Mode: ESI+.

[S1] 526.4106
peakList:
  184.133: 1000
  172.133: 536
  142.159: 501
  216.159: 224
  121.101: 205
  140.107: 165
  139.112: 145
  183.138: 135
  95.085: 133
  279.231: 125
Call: Ion formula C30H56NO6+; adduct and structure open. Estimated probability 0.92. Retention 657 s.
Fragment ions: 279.231 = C18H31O2+ | 216.159 = C11H22NO3+ | 184.133 = C10H18NO2+ | 183.138 = C11H19O2+ | 172.133 = C9H18NO2+ | 142.159 = C9H20N+ | 140.107 = C8H14NO+ | 139.112 = C9H15O+ | 121.101 = C9H13+ | 95.085 = C7H11+

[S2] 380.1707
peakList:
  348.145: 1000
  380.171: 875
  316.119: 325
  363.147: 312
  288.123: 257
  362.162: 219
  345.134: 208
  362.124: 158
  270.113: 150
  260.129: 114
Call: Ion formula C19H26NO7+; adduct and structure open. Estimated probability 0.99. Retention 260 s.
Fragment ions: 380.171 = precursor | 348.145 = C18H22NO6+ | 345.134 = C19H21O6+ | 316.119 = C17H18NO5+ | 288.123 = C16H18NO4+ | 270.113 = C16H16NO3+ | 260.129 = C15H18NO3+

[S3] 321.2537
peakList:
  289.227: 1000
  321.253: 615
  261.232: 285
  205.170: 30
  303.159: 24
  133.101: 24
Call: C19H33N2O2+; most likely C19H32N2O2 as [M+H]+. No structure assigned. Estimated probability 0.94. Retention 600 s.
Fragment ions: 321.253 = precursor | 289.227 = C18H29N2O+ | 261.232 = C17H29N2+

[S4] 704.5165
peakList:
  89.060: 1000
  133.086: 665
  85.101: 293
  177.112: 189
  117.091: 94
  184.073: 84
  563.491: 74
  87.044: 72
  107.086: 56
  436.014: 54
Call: Ion formula C34H74NO13+; adduct and structure open. Likely class: Organooxygen compounds. Estimated probability 0.99. Retention 616 s.
Fragment ions: 177.112 = C8H17O4+ | 133.086 = C6H13O3+ | 117.091 = C6H13O2+ | 107.086 = C8H11+ | 89.060 = C4H9O2+ | 87.044 = C4H7O2+ | 85.101 = C6H13+

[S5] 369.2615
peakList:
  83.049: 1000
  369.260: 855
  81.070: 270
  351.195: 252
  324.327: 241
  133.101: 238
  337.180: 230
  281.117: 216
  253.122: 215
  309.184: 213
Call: C19H38NaO5+; most likely C19H38O5 as [M+Na]+. No structure assigned. Likely class: Fatty Acyls. Another ion of the same compound would help confirm this. Estimated probability 0.92. Retention 601 s.
Fragment ions: 369.260 = precursor | 133.101 = C10H13+ | 83.049 = C5H7O+ | 81.070 = C6H9+

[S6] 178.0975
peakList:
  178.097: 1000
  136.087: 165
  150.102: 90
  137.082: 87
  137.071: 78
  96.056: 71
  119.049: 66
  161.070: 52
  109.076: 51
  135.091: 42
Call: Ion formula C9H12N3O+; adduct and structure open. Estimated probability 0.99. Retention 769 s.
Fragment ions: 178.097 = precursor | 161.070 = C9H9N2O+ | 150.102 = C8H12N3+ | 137.071 = C7H9N2O+ | 136.087 = C7H10N3+ | 135.091 = C8H11N2+ | 119.049 = C8H7O+ | 109.076 = C6H9N2+ | 96.056 = C4H6N3+

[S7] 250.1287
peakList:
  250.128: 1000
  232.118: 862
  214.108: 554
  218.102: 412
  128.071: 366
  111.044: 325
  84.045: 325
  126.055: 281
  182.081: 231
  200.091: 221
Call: Ion formula C10H20NO6+; adduct and structure open. Estimated probability 1.00. Retention 51 s.
Fragment ions: 250.128 = precursor | 232.118 = C10H18NO5+ | 218.102 = C9H16NO5+ | 214.108 = C10H16NO4+ | 200.091 = C9H14NO4+ | 182.081 = C9H12NO3+ | 128.071 = C6H10NO2+ | 126.055 = C6H8NO2+ | 111.044 = C6H7O2+ | 84.045 = C4H6NO+

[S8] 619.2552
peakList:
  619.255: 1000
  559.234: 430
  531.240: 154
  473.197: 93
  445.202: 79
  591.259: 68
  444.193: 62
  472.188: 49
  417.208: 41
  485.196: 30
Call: C36H35N4O6+; most likely C36H34N4O6 as [M+H]+. No structure assigned. Likely class: Tetrapyrroles and derivatives. Estimated probability 0.97. Retention 683 s.
Fragment ions: 619.255 = precursor | 591.259 = C35H35N4O5+ | 559.234 = C34H31N4O4+ | 531.240 = C33H31N4O3+ | 473.197 = C30H25N4O2+ | 472.188 = C27H26N3O5+ | 444.193 = C26H26N3O4+

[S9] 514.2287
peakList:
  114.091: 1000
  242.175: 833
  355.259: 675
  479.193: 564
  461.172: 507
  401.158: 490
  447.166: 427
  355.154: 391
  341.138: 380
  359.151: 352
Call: Ion formula C24H36NO11+; adduct and structure open. Estimated probability 0.99. Retention 391 s.
Fragment ions: 479.193 = C24H31O10+ | 447.166 = C23H27O9+ | 401.158 = C22H25O7+ | 355.154 = C21H23O5+ | 242.175 = C13H24NO3+

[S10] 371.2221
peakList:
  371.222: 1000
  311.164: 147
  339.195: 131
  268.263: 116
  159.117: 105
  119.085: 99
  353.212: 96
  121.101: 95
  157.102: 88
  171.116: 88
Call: Ion formula C23H31O4+; adduct and structure open. Estimated probability 0.94. Retention 588 s.
Fragment ions: 371.222 = precursor | 353.212 = C23H29O3+ | 339.195 = C22H27O3+ | 311.164 = C20H23O3+ | 171.116 = C13H15+ | 159.117 = C12H15+ | 157.102 = C12H13+ | 121.101 = C9H13+ | 119.085 = C9H11+

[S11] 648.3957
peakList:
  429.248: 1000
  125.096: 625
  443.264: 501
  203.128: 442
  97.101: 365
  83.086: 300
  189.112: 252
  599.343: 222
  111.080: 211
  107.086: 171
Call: C32H58NO12+; most likely C32H54O12 as [M+NH4]+. No structure assigned. Estimated probability 1.00. Retention 647 s.
Fragment ions: 599.343 = C31H51O11+ | 443.264 = C23H39O8+ | 429.248 = C22H37O8+ | 203.128 = C10H19O4+ | 189.112 = C9H17O4+ | 125.096 = C8H13O+ | 111.080 = C7H11O+ | 107.086 = C8H11+ | 97.101 = C7H13+ | 83.086 = C6H11+

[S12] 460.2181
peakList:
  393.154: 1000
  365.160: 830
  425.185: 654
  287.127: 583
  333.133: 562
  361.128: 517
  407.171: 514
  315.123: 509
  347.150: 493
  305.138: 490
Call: Ion formula C21H34NO10+; adduct and structure open. Estimated probability 0.91. Retention 410 s.
Fragment ions: 407.171 = C21H27O8+ | 393.154 = C20H25O8+ | 365.160 = C19H25O7+ | 361.128 = C19H21O7+ | 347.150 = C19H23O6+ | 333.133 = C18H21O6+ | 315.123 = C18H19O5+

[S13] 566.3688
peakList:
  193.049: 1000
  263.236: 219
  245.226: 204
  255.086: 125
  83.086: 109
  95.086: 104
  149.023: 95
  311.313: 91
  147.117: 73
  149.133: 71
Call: C31H52NO8+; most likely C31H48O8 as [M+NH4]+. No structure assigned. Estimated probability 0.97. Retention 676 s.
Fragment ions: 263.236 = C18H31O+ | 255.086 = C12H15O6+ | 245.226 = C18H29+ | 193.049 = C10H9O4+ | 149.133 = C11H17+ | 149.023 = C8H5O3+ | 147.117 = C11H15+ | 95.086 = C7H11+ | 83.086 = C6H11+

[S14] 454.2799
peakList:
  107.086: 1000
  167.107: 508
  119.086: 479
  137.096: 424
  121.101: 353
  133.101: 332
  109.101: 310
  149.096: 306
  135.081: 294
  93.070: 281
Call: C24H40NO7+; most likely C24H36O7 as [M+NH4]+. No structure assigned. Estimated probability 0.98. Retention 614 s.
Fragment ions: 167.107 = C10H15O2+ | 149.096 = C10H13O+ | 137.096 = C9H13O+ | 135.081 = C9H11O+ | 133.101 = C10H13+ | 121.101 = C9H13+ | 119.086 = C9H11+ | 109.101 = C8H13+ | 107.086 = C8H11+ | 93.070 = C7H9+

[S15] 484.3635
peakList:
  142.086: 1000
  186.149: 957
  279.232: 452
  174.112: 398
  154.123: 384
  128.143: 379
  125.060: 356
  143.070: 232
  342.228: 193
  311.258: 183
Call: Ion formula C27H50NO6+; adduct and structure open. Estimated probability 0.97. Retention 636 s.
Fragment ions: 342.228 = C18H32NO5+ | 311.258 = C19H35O3+ | 279.232 = C18H31O2+ | 186.149 = C10H20NO2+ | 174.112 = C8H16NO3+ | 154.123 = C9H16NO+ | 143.070 = C7H11O3+ | 142.086 = C7H12NO2+ | 128.143 = C8H18N+ | 125.060 = C7H9O2+

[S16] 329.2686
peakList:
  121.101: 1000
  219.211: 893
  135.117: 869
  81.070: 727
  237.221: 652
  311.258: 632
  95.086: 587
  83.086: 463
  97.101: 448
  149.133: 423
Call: Ion formula C19H37O4+; adduct and structure open. Likely class: Glycerolipids. Estimated probability 1.00. Retention 612 s.
Fragment ions: 311.258 = C19H35O3+ | 237.221 = C16H29O+ | 219.211 = C16H27+ | 149.133 = C11H17+ | 135.117 = C10H15+ | 121.101 = C9H13+ | 97.101 = C7H13+ | 95.086 = C7H11+ | 83.086 = C6H11+ | 81.070 = C6H9+

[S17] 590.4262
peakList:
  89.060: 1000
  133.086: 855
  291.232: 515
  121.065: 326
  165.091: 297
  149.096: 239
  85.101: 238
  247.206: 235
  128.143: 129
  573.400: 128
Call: Ion formula C31H60NO9+; adduct and structure open. Likely class: Phenol ethers. Estimated probability 1.00. Retention 641 s.
Fragment ions: 573.400 = C31H57O9+ | 291.232 = C19H31O2+ | 247.206 = C17H27O+ | 165.091 = C10H13O2+ | 149.096 = C10H13O+ | 121.065 = C8H9O+ | 85.101 = C6H13+

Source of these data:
Source given for the study: environmental samples
MS platform: Q Exactive
Study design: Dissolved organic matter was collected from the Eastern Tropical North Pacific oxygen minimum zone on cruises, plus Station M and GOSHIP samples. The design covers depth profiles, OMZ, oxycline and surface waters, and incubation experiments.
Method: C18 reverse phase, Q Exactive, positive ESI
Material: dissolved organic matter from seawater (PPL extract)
Extract: solid phase extraction (PPL), methanol
Title: Lab ETNP 2017 and 2018
Repository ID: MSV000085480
